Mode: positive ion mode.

{"Spectrum": "S1", "PrecursorMz": 902.5718, "Charge": "1+", "peaks": [[625.5169,100],[885.3665,54],[902.5710,19,"C47H85NO13P+ precursor"],[885.5532,17,"C47H82O13P+ loss of NH3"],[339.2914,6],[767.2936,5],[603.5281,2],[269.2257,1],[689.2858,1],[807.3350,1],[649.2170,1]]}
Result: Lipid: PI 38:5 (C47H81O13P, [M+NH4]+). Observed at 318 s.

{"Spectrum": "S2", "PrecursorMz": 496.3387, "Charge": "1+", "peaks": [[496.3383,100,"C24H51NO7P+ precursor"],[184.0729,15,"C5H15NO4P+"],[478.3329,9],[104.1084,5],[313.2737,3,"C19H37O3+"],[124.9982,3],[86.0984,1],[166.0606,1]]}
Result: Fragments are those of a lysophosphatidylcholine. Mass fits LPC 16:0, C24H50NO7P, as [M+H]+. Observed at 98 s.

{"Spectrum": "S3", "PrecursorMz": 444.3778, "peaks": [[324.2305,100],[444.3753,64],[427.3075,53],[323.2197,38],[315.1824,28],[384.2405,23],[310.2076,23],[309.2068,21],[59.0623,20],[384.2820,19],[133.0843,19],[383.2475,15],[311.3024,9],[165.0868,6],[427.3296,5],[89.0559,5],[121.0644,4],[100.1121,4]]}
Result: Unknown. Observed at 184 s.

{"Spectrum": "S4", "PrecursorMz": 642.4352, "Charge": "1+", "peaks": [[625.4076,100,"C38H57O7+ loss of NH3"],[642.4328,57,"C38H60NO7+ precursor"],[105.0693,12,"C8H9+"],[505.3496,8,"C30H49O6+"],[385.2936,6,"C22H41O5+"],[519.3314,3],[607.3969,3],[129.0534,2],[501.3249,1]]}
Result: Tentative composition C38H60NO7+. Observed at 294 s.

{"Spectrum": "S5", "PrecursorMz": 884.6011, "Charge": "1+", "peaks": [[884.6042,100,"C46H87NNaO13+ precursor"],[824.5245,15],[854.4257,9],[824.5633,6,"C44H81NaO12+•"],[304.0218,6],[867.3429,6],[869.3892,4],[867.3803,4],[854.9155,3],[726.5331,3],[721.4291,3],[869.3465,2],[450.3698,2],[823.5152,1]]}
Result: [M+Na]+ of Hex2Cer 34:1;O2, C46H87NO13. This ion alone may not settle the call. Observed at 350 s.

{"Spectrum": "S6", "PrecursorMz": 522.3530, "Charge": "1+", "peaks": [[522.3544,100,"C26H53NO7P+ precursor"],[184.0746,45,"C12H10NO+"],[505.2523,39],[105.0690,13,"C8H9+"],[124.9997,8,"C2H6O4P+"],[251.1186,7],[88.1155,6],[120.0925,5,"C9H12+•"],[119.0892,3],[121.0898,2],[106.0710,2],[250.1132,1]]}
Result: Composition C26H53NO7P+; not identified further. Likely class: Glycerophospholipids. Observed at 97 s.

{"Spectrum": "S7", "PrecursorMz": 284.1696, "Charge": "1+", "peaks": [[267.1436,100,"C11H23O7+ loss of NH3"],[284.1709,95,"C11H26NO7+ precursor"],[239.1474,89,"C10H23O6+ loss of CH3NO"],[133.0849,21,"C6H13O3+"],[195.1195,16],[88.1222,12],[211.1080,8],[73.0298,8],[102.9709,6],[89.0648,5],[155.0467,5],[89.0591,4],[163.0228,4],[211.1234,2],[151.1003,2]]}
Result: Likely formula C11H22O7 ([M+NH4]+, ion C11H26NO7+). Observed at 68 s.
Chance of each structure for C11H22O7 [M+NH4]+: O=COCCOCCOCCOCCOCCO (in silico) (0.22); something else (0.78)

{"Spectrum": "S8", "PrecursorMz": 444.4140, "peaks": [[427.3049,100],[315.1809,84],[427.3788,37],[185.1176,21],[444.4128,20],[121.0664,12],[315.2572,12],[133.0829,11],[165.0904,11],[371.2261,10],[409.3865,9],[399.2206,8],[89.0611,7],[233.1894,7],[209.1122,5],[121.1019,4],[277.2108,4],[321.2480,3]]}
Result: No annotation. Observed at 367 s.

{"Spectrum": "S9", "PrecursorMz": 342.3357, "Charge": "1+", "peaks": [[325.3109,100,"C21H41O2+ loss of NH3"],[325.1447,21],[342.3382,20,"C21H44NO2+ precursor"],[227.1967,20],[269.2429,17],[307.2982,13,"C21H39O+ loss of H2O + NH3"],[255.2329,13,"C16H31O2+ loss of C5H13N"],[307.3072,11],[297.1510,11],[135.1188,9],[169.2003,8],[149.1324,8,"C11H17+"],[95.0871,8],[129.0940,7],[88.1169,7],[171.1427,7],[289.2975,7],[153.1257,6]]}
Result: Composition C21H44NO2+; not identified further. Observed at 239 s.

{"Spectrum": "S10", "PrecursorMz": 774.5394, "Charge": "1+", "peaks": [[385.2726,100],[633.5129,72],[738.4623,66],[184.0736,53,"C5H15NO4P+"],[390.2798,36,"C27H36NO+"],[716.5464,33],[715.4573,25],[756.5529,17],[742.5562,13],[731.4853,13,"C42H70NO7P+•"],[384.2624,9],[756.5258,9],[731.5101,8],[390.2640,6,"C23H36NO4+"],[508.2797,5,"C27H43NO6P+"],[705.4954,4]]}
Result: Composition C45H77NO7P+; not identified further. Likely class: Glycerophospholipids. Observed at 402 s.

{"Spectrum": "S11", "PrecursorMz": 316.2846, "Charge": "1+", "peaks": [[281.2472,100,"C18H33O2+ loss of H2O + NH3"],[299.2566,46,"C18H35O3+ loss of NH3"],[245.2295,16],[316.2824,16,"C18H38NO3+ precursor"],[263.2373,14,"C18H31O+ loss of 2 H2O + NH3"],[155.1419,6],[95.0887,5],[109.1034,5],[71.0856,5,"C5H11+"],[235.2389,5],[263.2223,4],[57.0732,4],[81.0694,4,"C6H9+"],[207.1835,4],[123.1193,4],[212.2379,4],[137.1306,3],[256.9633,3]]}
Result: Likely formula C18H34O3 ([M+NH4]+, ion C18H38NO3+). Likely class: Fatty Acyls. Observed at 62 s.
Chance of each structure for C18H34O3 [M+NH4]+: 10-Oxooctadecanoic acid, CCCCCCCCC(=O)CCCCCCCCC(=O)O (0.19); FA 18:1+1O, CCCCCCCCC1OC1CCCCCCCC(=O)O (0.13); 9-Oxooctadecanoic acid, CCCCCCCCCC(=O)CCCCCCCC(=O)O (0.10); 8-oxo-octadecanoic acid, CCCCCCCCCCC(=O)CCCCCCC(=O)O (0.03); 12-Oxooctadecanoic acid, CCCCCCC(=O)CCCCCCCCCCC(=O)O (0.03); something else (0.52)

{"Spectrum": "S12", "PrecursorMz": 482.4552, "Charge": "1+", "peaks": [[464.4517,100],[264.2693,94,"C18H34N+"],[282.2801,26,"C18H36NO+"],[482.4500,22],[434.4338,18,"C29H56NO+ loss of CH4O2"],[252.2725,17],[257.0051,8],[100.1144,7],[89.0654,5],[93.0716,3],[88.1162,3],[236.2398,2]]}
Result: Lipid: Cer 18:1;O2/12:0 (C30H59NO3, [M+H]+). Observed at 326 s.

{"Spectrum": "S13", "PrecursorMz": 444.4032, "Charge": "1+", "peaks": [[427.3765,100,"C26H51O4+ loss of NH3"],[427.3038,82],[185.1170,51,"C10H17O3+"],[315.1796,47],[315.2536,18,"C18H35O4+"],[133.0860,9],[297.2428,9],[139.1114,8,"C9H15O+"],[371.2292,8],[233.1855,7],[177.1122,7],[217.9640,7],[121.0681,7],[121.1017,7,"C9H13+"],[277.2168,6],[71.0899,6],[165.0898,5],[399.2198,4]]}
Result: Likely formula C26H50O4 ([M+NH4]+, ion C26H54NO4+). Observed at 332 s.
Chance of each structure for C26H50O4 [M+NH4]+: Dioctyl sebacate, CCCCCCCCOC(=O)CCCCCCCCC(=O)OCCCCCCCC (0.30); bis(6-methylheptyl) decanedioate, CC(C)CCCCCOC(=O)CCCCCCCCC(=O)OCCCCCC(C)C (0.07); something else (0.63)

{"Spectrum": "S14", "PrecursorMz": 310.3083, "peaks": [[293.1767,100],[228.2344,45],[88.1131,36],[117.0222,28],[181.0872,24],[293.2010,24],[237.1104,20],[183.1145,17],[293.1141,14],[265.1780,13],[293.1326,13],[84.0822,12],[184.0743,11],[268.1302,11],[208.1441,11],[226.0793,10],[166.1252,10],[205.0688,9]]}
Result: Unassigned. Observed at 196 s.

{"Spectrum": "S15", "PrecursorMz": 598.4886, "Charge": "1+", "peaks": [[598.4894,100,"C31H68NO9+ precursor"],[581.4631,23,"C31H65O9+ loss of NH3"],[371.2231,4],[133.0848,3],[177.1126,2],[89.0595,2],[221.1321,1,"C17H17+"],[299.2922,1],[596.5728,1]]}
Result: Likely formula C31H64O9 ([M+NH4]+, ion C31H68NO9+). Observed at 166 s.
Chance of each structure for C31H64O9 [M+NH4]+: CCCCCCCCCCCCCCCOCCOCCOCCOCCOCCOCCOCCOCCO (0.49); CC(C)CCCC(C)CCCC(C)CCOCCOCCOCCOCCOCCOCCOCCOCCO (0.05); something else (0.46)

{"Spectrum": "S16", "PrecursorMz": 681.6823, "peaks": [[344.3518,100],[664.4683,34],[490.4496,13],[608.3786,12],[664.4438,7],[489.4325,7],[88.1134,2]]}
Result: No annotation. Observed at 274 s.

{"Spectrum": "S17", "PrecursorMz": 530.4760, "Charge": "1+", "peaks": [[495.4416,100,"C31H59O4+ loss of H2O + NH3"],[313.2737,39,"C19H37O3+"],[530.4796,24,"C31H64NO5+ precursor"],[285.2374,20],[257.2104,19,"C15H29O3+"],[513.3828,10],[513.4523,10,"C31H61O5+ loss of NH3"],[285.2502,4],[95.0874,3],[57.0738,1]]}
Result: Head-group and chain ions give diacylglycerol: DG 12:0_16:0, C31H60O5, [M+NH4]+. Observed at 405 s.

{"Spectrum": "S18", "PrecursorMz": 338.3412, "Charge": "1+", "peaks": [[338.3420,100,"C22H44NO+ precursor"],[321.3148,19,"C22H41O+ loss of NH3"],[303.3045,10,"C22H39+ loss of H2O + NH3"],[135.1171,3,"C10H15+"],[83.0870,3],[69.0728,2],[149.1324,2,"C11H17+"],[97.1023,2],[121.1014,2,"C9H13+"],[163.1489,2,"C12H19+"],[57.0729,2],[95.0868,1],[81.0714,1],[55.0573,1],[268.2619,1,"C17H34NO+ loss of C5H10"],[109.1020,1,"C8H13+"],[114.0919,1,"C6H12NO+"],[111.1176,1,"C8H15+"]]}
Result: Composition C22H44NO+; not identified further. Likely class: Fatty Acyls. Observed at 267 s.

{"Spectrum": "S19", "PrecursorMz": 390.3564, "Charge": "1+", "peaks": [[311.2944,100,"C20H39O2+ loss of C2H9NO2"],[373.3304,32,"C22H45O4+ loss of NH3"],[390.3583,10,"C22H48NO4+ precursor"],[355.3209,3],[267.2706,1],[149.0218,1]]}
Result: Composition C22H48NO4+; not identified further. Observed at 247 s.

{"Spectrum": "S20", "PrecursorMz": 554.4750, "Charge": "1+", "peaks": [[519.4373,100],[554.4755,68,"C33H64NO5+ precursor"],[337.2740,64,"C21H37O3+"],[257.2114,64,"C15H29O3+"],[537.4528,11,"C33H61O5+ loss of NH3"],[255.1986,8],[339.2885,6,"C21H39O3+"],[283.2219,5],[311.2593,4],[263.2380,4],[123.1205,2],[67.0547,2],[95.0873,2],[373.1009,2],[245.2241,2],[201.1878,2],[519.3757,1]]}
Result: diacylglycerol; DG 12:0_18:2; C33H60O5; [M+NH4]+. Observed at 385 s.

{"Spectrum": "S21", "PrecursorMz": 675.6738, "Charge": "1+", "peaks": [[338.3420,100,"C22H44NO+"],[675.6737,42,"C44H87N2O2+ precursor"],[321.3157,12,"C22H41O+"],[303.3044,5,"C22H39+"]]}
Result: Composition C44H87N2O2+; not identified further. Likely class: Fatty Acyls. Observed at 269 s.

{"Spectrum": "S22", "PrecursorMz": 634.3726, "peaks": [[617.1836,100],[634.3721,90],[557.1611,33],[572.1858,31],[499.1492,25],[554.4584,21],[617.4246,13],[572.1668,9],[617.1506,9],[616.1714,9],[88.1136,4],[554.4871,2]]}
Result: No annotation. Observed at 94 s.

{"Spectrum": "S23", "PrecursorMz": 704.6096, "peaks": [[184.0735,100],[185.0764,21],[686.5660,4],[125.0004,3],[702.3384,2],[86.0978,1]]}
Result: Unassigned. Observed at 352 s.

{"Spectrum": "S24", "PrecursorMz": 692.5537, "Charge": "1+", "peaks": [[692.5593,100,"C38H79NO7P+ precursor"],[184.0733,32,"C5H15NO4P+"],[577.5184,20,"C37H69O4+"],[551.5040,10,"C35H67O4+"],[595.2733,9],[125.0047,5],[632.1736,3],[340.9776,2]]}
Result: Lipid: PC O-30:0 (C38H78NO7P, [M+H]+). Observed at 393 s.

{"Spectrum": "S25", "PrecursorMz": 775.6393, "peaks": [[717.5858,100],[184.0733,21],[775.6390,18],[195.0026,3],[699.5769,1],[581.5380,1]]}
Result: Not annotated. Observed at 373 s.

{"Spectrum": "S26", "PrecursorMz": 873.5403, "Charge": "1+", "peaks": [[613.5171,100,"C40H69O4+"],[873.5457,35,"C46H82O13P+ precursor"],[327.2925,21],[813.4836,6],[813.5267,6,"C44H78O11P+ loss of C2H4O2"],[269.2286,5]]}
Result: [M+H]+ of PI 37:4, C46H81O13P. Observed at 330 s.

{"Spectrum": "S27", "PrecursorMz": 742.5360, "Charge": "1+", "peaks": [[601.5162,100,"C39H69O4+"],[184.0729,29,"C5H15NO4P+"],[740.1761,2],[480.3442,1]]}
Result: Composition C41H77NO8P+; not identified further. Likely class: Glycerophospholipids. Observed at 394 s.

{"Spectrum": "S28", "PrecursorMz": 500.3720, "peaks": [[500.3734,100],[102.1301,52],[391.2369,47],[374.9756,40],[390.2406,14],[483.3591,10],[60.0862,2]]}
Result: Unassigned. Observed at 71 s.

{"Spectrum": "S29", "PrecursorMz": 538.5159, "Charge": "1+", "peaks": [[520.5034,100],[264.2694,80,"C18H34N+"],[538.5203,24,"C34H68NO3+ precursor"],[282.2797,14,"C18H36NO+"],[252.2711,13],[502.5146,13],[502.4780,4],[490.4919,4],[82.0654,2]]}
Result: Level 3: Cer 18:1;O2/16:0 | C34H67NO3 | [M+H]+. Observed at 405 s.

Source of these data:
Study design: Study of how chronic exercise training and an acute exercise session affect metabolic risk factors and adipose tissue in overweight adults. Adipose tissue was sampled before and one hour after a 1 h exercise session. Pooled plasma, lipid standards and experiment pools serve as controls.
Run details: method: QTOF positive mode; run type: pooled QC
Project: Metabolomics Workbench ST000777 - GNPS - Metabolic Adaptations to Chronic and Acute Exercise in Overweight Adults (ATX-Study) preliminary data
